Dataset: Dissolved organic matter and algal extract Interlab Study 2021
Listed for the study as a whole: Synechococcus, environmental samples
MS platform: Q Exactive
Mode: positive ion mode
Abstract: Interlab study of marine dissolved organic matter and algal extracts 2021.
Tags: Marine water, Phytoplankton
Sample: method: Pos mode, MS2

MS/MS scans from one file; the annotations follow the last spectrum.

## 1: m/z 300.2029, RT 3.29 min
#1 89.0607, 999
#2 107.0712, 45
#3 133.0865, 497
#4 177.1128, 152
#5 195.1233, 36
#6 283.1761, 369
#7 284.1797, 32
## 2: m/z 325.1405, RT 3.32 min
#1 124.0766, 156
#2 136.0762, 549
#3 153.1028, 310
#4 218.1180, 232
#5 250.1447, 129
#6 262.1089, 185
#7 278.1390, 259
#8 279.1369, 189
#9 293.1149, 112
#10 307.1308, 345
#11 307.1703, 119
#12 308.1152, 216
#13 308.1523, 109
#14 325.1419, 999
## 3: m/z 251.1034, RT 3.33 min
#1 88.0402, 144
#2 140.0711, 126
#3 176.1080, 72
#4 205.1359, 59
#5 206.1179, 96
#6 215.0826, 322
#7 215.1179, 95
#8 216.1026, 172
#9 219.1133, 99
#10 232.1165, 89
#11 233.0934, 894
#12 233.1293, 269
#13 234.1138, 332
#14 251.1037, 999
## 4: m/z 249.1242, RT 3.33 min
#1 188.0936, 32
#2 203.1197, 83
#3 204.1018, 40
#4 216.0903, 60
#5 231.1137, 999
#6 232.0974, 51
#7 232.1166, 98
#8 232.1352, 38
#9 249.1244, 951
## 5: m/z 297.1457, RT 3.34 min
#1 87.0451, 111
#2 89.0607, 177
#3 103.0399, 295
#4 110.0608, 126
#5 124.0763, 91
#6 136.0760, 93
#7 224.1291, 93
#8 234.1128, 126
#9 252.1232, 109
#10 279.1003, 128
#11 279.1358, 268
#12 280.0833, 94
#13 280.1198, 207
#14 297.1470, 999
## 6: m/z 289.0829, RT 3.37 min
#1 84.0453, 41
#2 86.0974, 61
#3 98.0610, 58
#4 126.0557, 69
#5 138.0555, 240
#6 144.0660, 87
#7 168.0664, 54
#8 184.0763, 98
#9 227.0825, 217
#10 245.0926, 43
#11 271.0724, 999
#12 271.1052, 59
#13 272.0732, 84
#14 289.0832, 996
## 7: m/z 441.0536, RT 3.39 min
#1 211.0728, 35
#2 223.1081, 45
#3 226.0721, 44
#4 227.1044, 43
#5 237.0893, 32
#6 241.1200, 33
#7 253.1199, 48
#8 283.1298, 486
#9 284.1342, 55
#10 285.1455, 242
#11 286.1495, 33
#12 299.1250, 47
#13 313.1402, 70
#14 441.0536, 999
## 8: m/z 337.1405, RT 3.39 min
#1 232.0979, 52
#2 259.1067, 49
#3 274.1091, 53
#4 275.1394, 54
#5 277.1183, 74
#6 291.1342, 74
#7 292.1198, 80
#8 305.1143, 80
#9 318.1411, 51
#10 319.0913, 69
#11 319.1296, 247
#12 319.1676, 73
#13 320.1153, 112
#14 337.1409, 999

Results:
1 (300.2029): Best structure, with high confidence: Hexaethylene glycol, OCCOCCOCCOCCOCCOCCO (C12H26O7, [M+NH4]+). Likely class: Organooxygen compounds.
Ranked candidates for C12H26O7 [M+NH4]+: Hexaethylene glycol, OCCOCCOCCOCCOCCOCCO, p=0.94 | none of these, p=0.06
2 (325.1405): Assigned ions: 307.1308 C15H19N2O5+, 136.0762 C8H10NO+. Ion formula C15H21N2O6+; adduct and structure open. (p = 0.99)
3 (251.1034): Ion formula C12H15N2O4+; adduct and structure open.
4 (249.1242): Best ion formula, uncertain: C13H17N2O3+.
5 (297.1457): Fragments: 279.1358 C14H19N2O4+, 103.0399 C4H7O3+. Ion formula C14H21N2O5+; adduct and structure open. (p = 1.00)
6 (289.0829): Assigned ions: 271.0724 C14H11N2O4+, 227.0825 C13H11N2O2+, 184.0763 C12H10NO+, 138.0555 C7H8NO2+, 126.0557 C6H8NO2+, 98.0610 C5H8NO+. Ion formula C14H13N2O5+; adduct and structure open. (p = 0.99)
7 (441.0536): Not annotated.
8 (337.1405): Ion formula C16H21N2O6+; adduct and structure open.
